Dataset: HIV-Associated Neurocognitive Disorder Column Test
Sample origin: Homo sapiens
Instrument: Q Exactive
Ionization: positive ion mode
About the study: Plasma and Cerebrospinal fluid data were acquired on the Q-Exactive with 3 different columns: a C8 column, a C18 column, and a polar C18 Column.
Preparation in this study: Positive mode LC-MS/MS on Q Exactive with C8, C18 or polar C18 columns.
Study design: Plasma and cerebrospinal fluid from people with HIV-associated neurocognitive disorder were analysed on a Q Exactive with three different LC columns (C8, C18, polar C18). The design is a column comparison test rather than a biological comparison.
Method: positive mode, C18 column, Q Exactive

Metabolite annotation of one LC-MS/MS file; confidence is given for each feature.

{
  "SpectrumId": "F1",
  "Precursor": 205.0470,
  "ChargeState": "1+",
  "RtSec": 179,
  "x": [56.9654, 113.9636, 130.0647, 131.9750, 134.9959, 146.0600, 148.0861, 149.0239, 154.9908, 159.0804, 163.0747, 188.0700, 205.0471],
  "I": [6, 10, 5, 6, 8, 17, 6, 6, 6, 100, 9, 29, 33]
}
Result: Unassigned.

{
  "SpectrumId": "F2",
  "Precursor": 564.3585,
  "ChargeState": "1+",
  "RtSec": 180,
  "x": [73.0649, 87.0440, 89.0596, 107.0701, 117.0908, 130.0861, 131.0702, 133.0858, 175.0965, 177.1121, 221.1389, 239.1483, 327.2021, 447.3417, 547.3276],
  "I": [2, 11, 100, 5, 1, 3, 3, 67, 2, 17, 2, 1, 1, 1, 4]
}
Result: Level 2: dodecaethylene glycol | C24H50O13 | [M+NH4]+ | OCCOCCOCCOCCOCCOCCOCCOCCOCCOCCOCCOCCO.
Annotated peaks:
- 221.1389: C10H21O5+ (piece *CCOCCOCCOCCOCCO)
- 177.1121: C8H17O4+ (piece *CCOCCOCCOCCO)
- 175.0965: C8H15O4+
- 133.0858: C6H13O3+ (piece *CCOCCOCCO)
- 131.0702: C6H11O3+
- 117.0908: C6H13O2+
- 89.0596: C4H9O2+ (piece *CCOCCO)
- 87.0440: C4H7O2+
- 73.0649: C4H9O+

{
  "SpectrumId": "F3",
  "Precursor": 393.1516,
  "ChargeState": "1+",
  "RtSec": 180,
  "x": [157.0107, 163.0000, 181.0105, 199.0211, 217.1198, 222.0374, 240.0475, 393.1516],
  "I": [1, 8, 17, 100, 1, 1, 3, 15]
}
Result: Ion formula C18H26NaO8+; adduct and structure open.
Annotated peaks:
- 393.1516: C18H26NaO8+ precursor
- 199.0211: C6H8NaO6+
- 181.0105: C6H6NaO5+
- 163.0000: C6H4NaO4+

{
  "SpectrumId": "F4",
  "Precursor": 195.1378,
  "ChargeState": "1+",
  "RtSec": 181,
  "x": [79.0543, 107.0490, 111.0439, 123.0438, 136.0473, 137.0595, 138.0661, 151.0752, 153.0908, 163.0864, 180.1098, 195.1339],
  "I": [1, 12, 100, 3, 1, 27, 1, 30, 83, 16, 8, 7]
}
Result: Ion C12H19O2+, likely [M+H]+ of C12H18O2; structure open.
Annotated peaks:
- 153.0908: C9H13O2+ (C3H6 lost)
- 151.0752: C9H11O2+ (C3H8 lost)
- 137.0595: C8H9O2+ (C4H10 lost)
- 111.0439: C6H7O2+ (C6H12 lost)
- 107.0490: C7H7O+ (C5H12O lost)

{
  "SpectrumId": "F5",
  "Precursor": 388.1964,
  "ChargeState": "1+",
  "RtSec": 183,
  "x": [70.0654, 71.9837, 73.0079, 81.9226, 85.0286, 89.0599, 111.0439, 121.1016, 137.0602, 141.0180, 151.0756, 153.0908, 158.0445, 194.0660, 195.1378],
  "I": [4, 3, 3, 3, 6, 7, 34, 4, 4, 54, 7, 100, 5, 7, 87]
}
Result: Ion C18H30NO8+, likely [M+NH4]+ of C18H26O8; structure open.
Chance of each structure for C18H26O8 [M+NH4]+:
- CC(C)c1cc(O)cc(C(C)C)c1OC1OC(C(=O)O)C(O)C(O)C1O (in silico) (9%)
- CC(C)c1cc(OC2OC(C(=O)O)C(O)C(O)C2O)cc(C(C)C)c1O (8%)
- something else (83%)
Annotated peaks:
- 195.1378: C12H19O2+
- 194.0660: C6H12NO6+
- 158.0445: C6H8NO4+
- 153.0908: C9H13O2+
- 151.0756: C9H11O2+
- 141.0180: C6H5O4+
- 137.0602: C8H9O2+
- 111.0439: C6H7O2+
- 89.0599: C4H9O2+
- 85.0286: C4H5O2+

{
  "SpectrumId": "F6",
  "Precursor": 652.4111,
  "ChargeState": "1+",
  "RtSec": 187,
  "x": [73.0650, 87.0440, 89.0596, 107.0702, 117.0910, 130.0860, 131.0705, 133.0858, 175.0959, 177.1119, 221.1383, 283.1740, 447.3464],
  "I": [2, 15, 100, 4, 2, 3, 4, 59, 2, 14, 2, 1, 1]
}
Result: Tentative: HO-PEG14-OH (C28H58O15, [M+NH4]+), OCCOCCOCCOCCOCCOCCOCCOCCOCCOCCOCCOCCOCCOCCO, or a close isomer.
Annotated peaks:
- 221.1383: C10H21O5+
- 177.1119: C8H17O4+
- 175.0959: C8H15O4+
- 133.0858: C6H13O3+
- 131.0705: C6H11O3+
- 117.0910: C6H13O2+
- 89.0596: C4H9O2+
- 87.0440: C4H7O2+
- 73.0650: C4H9O+

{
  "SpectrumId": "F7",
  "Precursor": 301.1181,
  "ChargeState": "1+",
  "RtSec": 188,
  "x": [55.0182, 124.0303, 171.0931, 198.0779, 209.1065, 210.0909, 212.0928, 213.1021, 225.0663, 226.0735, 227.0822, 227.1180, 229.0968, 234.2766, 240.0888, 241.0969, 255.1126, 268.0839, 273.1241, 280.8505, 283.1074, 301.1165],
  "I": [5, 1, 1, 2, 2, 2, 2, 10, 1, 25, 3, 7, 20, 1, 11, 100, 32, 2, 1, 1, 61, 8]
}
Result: Ion C16H17N2O4+, likely [M+H]+ of C16H16N2O4; structure open.
Chance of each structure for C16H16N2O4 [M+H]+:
- C=CC1=C(C)C(=CC2=NC(=O)C(CCC(=O)O)=C2C)NC1=O (16%)
- something else (84%)
Annotated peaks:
- 301.1165: C16H17N2O4+ precursor
- 283.1074: C16H15N2O3+ (H2O lost)
- 255.1126: C15H15N2O2+ (CH2O2 lost)
- 241.0969: C14H13N2O2+ (C2H4O2 lost)
- 240.0888: C14H12N2O2+•
- 229.0968: C13H13N2O2+ (C3H4O2 lost)
- 227.1180: C14H15N2O+ (C2H2O3 lost)
- 226.0735: C13H10N2O2+•
- 213.1021: C13H13N2O+ (C3H4O3 lost)
- 55.0182: C3H3O+

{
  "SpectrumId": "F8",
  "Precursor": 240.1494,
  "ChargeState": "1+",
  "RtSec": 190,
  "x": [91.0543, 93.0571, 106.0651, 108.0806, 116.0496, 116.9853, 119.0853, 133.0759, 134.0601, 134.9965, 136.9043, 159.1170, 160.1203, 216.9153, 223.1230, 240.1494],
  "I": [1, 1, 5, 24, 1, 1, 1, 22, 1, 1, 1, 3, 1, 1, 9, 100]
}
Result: C15H17N3, seen as [M+H]+. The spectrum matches Ditolylguanidine, Cc1ccccc1N=C(N)Nc1ccccc1C (MSI level 2).
Annotated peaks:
- 240.1494: C15H18N3+ precursor
- 223.1230: C15H15N2+ (NH3 lost)
- 133.0759: C8H9N2+ (piece *C(N)=Nc1ccccc1C)
- 116.0496: C8H6N+
- 108.0806: C7H10N+ (piece *Nc1ccccc1C)
- 106.0651: C7H8N+ (piece *Nc1ccccc1C)
- 91.0543: C7H7+ (piece *c1ccccc1C)

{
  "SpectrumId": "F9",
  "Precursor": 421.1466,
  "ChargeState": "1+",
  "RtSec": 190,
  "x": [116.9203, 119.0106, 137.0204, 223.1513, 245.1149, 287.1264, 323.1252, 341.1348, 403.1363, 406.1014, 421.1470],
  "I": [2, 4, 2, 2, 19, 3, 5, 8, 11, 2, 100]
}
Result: Ion C19H26NaO9+, likely [M+Na]+ of C19H26O9; structure open.
Annotated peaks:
- 421.1470: C19H26NaO9+ precursor
- 403.1363: C19H24NaO8+ (H2O lost)
- 341.1348: C18H22NaO5+ (CH4O4 lost)
- 245.1149: C13H18NaO3+
- 137.0204: C5H6NaO3+
- 119.0106: C5H4NaO2+

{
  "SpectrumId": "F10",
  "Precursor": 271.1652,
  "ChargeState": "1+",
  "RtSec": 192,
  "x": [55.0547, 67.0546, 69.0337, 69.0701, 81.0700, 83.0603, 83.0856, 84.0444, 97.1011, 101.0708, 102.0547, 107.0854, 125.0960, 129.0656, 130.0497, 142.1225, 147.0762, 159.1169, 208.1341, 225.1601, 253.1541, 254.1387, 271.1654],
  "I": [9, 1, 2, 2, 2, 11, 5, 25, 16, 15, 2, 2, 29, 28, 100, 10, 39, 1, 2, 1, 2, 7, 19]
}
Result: Ion C13H23N2O4+, likely [M+H]+ of C13H22N2O4; structure open.
Annotated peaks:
- 271.1654: C13H23N2O4+ precursor
- 254.1387: C13H20NO4+ (NH3 lost)
- 147.0762: C5H11N2O3+
- 142.1225: C8H16NO+
- 130.0497: C5H8NO3+
- 129.0656: C5H9N2O2+
- 125.0960: C8H13O+
- 101.0708: C4H9N2O+
- 97.1011: C7H13+
- 84.0444: C4H6NO+
- 83.0856: C6H11+
- 83.0603: C4H7N2+
- 55.0547: C4H7+

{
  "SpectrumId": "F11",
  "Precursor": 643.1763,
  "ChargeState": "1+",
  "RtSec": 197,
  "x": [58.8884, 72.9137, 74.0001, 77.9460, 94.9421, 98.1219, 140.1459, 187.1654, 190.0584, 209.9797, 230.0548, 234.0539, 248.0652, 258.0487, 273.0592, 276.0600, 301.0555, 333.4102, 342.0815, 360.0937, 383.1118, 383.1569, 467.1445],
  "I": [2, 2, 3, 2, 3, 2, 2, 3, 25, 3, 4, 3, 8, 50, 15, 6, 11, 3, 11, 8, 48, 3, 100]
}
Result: No annotation.

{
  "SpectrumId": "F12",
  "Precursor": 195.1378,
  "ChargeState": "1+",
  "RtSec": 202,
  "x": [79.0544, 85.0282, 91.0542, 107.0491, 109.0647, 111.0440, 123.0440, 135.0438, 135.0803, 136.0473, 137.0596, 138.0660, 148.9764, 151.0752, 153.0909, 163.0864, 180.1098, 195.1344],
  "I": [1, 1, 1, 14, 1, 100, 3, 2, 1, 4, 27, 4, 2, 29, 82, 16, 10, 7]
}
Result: Ion C12H19O2+, likely [M+H]+ of C12H18O2; structure open.
Annotated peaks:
- 153.0909: C9H13O2+ (C3H6 lost)
- 151.0752: C9H11O2+ (C3H8 lost)
- 137.0596: C8H9O2+ (C4H10 lost)
- 111.0440: C6H7O2+ (C6H12 lost)
- 107.0491: C7H7O+ (C5H12O lost)

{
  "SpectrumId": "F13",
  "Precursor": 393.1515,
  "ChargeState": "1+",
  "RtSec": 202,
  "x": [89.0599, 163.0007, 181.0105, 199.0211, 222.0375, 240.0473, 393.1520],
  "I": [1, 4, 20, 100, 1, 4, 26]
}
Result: Ion C18H26NaO8+, likely [M+Na]+ of C18H26O8; structure open.
Chance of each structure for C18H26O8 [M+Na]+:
- CC(C)c1cc(OC2OC(C(=O)O)C(O)C(O)C2O)cc(C(C)C)c1O (11%)
- something else (89%)
Annotated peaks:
- 393.1520: C18H26NaO8+ precursor
- 199.0211: C6H8NaO6+
- 181.0105: C6H6NaO5+

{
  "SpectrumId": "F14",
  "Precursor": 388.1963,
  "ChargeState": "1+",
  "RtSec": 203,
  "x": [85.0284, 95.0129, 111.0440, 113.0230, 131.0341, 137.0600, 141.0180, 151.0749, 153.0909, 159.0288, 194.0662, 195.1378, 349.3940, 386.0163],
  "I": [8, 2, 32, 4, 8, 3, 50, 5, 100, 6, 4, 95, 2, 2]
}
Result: Ion C18H30NO8+, likely [M+NH4]+ of C18H26O8; structure open.
Chance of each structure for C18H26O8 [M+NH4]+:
- CC(C)c1cc(O)cc(C(C)C)c1OC1OC(C(=O)O)C(O)C(O)C1O (in silico) (9%)
- CC(C)c1cc(OC2OC(C(=O)O)C(O)C(O)C2O)cc(C(C)C)c1O (8%)
- something else (83%)
Annotated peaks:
- 195.1378: C12H19O2+
- 159.0288: C6H7O5+
- 153.0909: C9H13O2+
- 151.0749: C9H11O2+
- 141.0180: C6H5O4+
- 131.0341: C5H7O4+
- 113.0230: C5H5O3+
- 111.0440: C6H7O2+
- 85.0284: C4H5O2+

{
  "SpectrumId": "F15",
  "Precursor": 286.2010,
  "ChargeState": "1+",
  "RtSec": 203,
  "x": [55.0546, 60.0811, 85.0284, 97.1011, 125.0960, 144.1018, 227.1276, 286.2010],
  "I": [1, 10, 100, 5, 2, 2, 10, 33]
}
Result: Ion formula C15H28NO4+; adduct and structure open. Class: Fatty Acyls.
Annotated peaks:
- 286.2010: C15H28NO4+ precursor
- 227.1276: C12H19O4+ (C3H9N lost)
- 97.1011: C7H13+
- 85.0284: C4H5O2+
- 60.0811: C3H10N+

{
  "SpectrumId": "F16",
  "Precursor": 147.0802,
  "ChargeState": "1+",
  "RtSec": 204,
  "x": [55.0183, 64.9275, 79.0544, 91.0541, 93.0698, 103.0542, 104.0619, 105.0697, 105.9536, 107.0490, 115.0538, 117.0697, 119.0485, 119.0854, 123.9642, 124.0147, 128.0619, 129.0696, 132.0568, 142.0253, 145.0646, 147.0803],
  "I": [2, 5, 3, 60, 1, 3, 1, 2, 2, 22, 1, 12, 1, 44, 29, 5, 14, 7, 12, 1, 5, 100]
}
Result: Ion formula C10H11O+; adduct and structure open.
Annotated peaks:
- 147.0803: C10H11O+ precursor
- 132.0568: C9H8O+•
- 129.0696: C10H9+ (H2O lost)
- 128.0619: C10H8+•
- 119.0854: C9H11+ (CO lost)
- 117.0697: C9H9+ (CH2O lost)
- 107.0490: C7H7O+ (C3H4 lost)
- 103.0542: C8H7+ (C2H4O lost)
- 91.0541: C7H7+ (C3H4O lost)
- 79.0544: C6H7+ (C4H4O lost)

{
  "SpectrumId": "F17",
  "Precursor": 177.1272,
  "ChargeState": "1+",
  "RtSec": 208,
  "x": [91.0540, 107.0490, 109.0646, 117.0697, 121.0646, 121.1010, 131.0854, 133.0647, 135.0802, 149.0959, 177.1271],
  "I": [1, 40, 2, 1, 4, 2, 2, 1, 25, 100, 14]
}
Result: Ion formula C12H17O+; adduct and structure open.
Annotated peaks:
- 177.1271: C12H17O+ precursor
- 149.0959: C10H13O+ (C2H4 lost)
- 135.0802: C9H11O+ (C3H6 lost)
- 121.0646: C8H9O+ (C4H8 lost)
- 107.0490: C7H7O+ (C5H10 lost)

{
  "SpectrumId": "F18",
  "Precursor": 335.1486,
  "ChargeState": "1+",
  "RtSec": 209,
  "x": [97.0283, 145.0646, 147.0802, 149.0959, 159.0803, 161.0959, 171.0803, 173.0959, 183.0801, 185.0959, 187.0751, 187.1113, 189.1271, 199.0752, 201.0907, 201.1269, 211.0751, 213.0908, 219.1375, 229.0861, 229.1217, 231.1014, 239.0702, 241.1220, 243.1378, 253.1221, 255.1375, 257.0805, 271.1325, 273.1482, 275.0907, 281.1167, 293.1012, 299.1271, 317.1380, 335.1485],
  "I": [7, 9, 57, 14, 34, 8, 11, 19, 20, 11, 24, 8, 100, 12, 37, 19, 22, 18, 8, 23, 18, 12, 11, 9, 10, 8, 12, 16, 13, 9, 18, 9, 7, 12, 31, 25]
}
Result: Ion formula C18H23O6+; adduct and structure open.
Annotated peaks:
- 335.1485: C18H23O6+ precursor
- 317.1380: C18H21O5+ (H2O lost)
- 299.1271: C18H19O4+ (2 H2O lost)
- 293.1012: C15H17O6+ (C3H6 lost)
- 281.1167: C18H17O3+ (3 H2O lost)
- 275.0907: C15H15O5+ (C3H8O lost)
- 273.1482: C17H21O3+ (CH2O3 lost)
- 271.1325: C17H19O3+ (CH2O2 + H2O lost)
- 257.0805: C15H13O4+ (C3H10O2 lost)
- 255.1375: C17H19O2+ (CH4O4 lost)
- 253.1221: C17H17O2+ (CH6O4 lost)
- 243.1378: C16H19O2+ (C2H4O4 lost)
- 241.1220: C16H17O2+ (C2H6O4 lost)
- 239.0702: C15H11O3+ (C3H12O3 lost)
- 231.1014: C14H15O3+
- 229.1217: C15H17O2+
- 229.0861: C14H13O3+
- 219.1375: C14H19O2+
- 213.0908: C14H13O2+
- 201.1269: C14H17O+
- 201.0907: C13H13O2+
- 199.0752: C13H11O2+
- 189.1271: C13H17O+
- 187.1113: C13H15O+
- 187.0751: C12H11O2+
- 185.0959: C13H13O+
- 183.0801: C13H11O+
- 173.0959: C12H13O+
- 171.0803: C12H11O+
- 161.0959: C11H13O+
- 159.0803: C11H11O+
- 149.0959: C10H13O+
- 147.0802: C10H11O+
- 145.0646: C10H9O+
- 97.0283: C5H5O2+
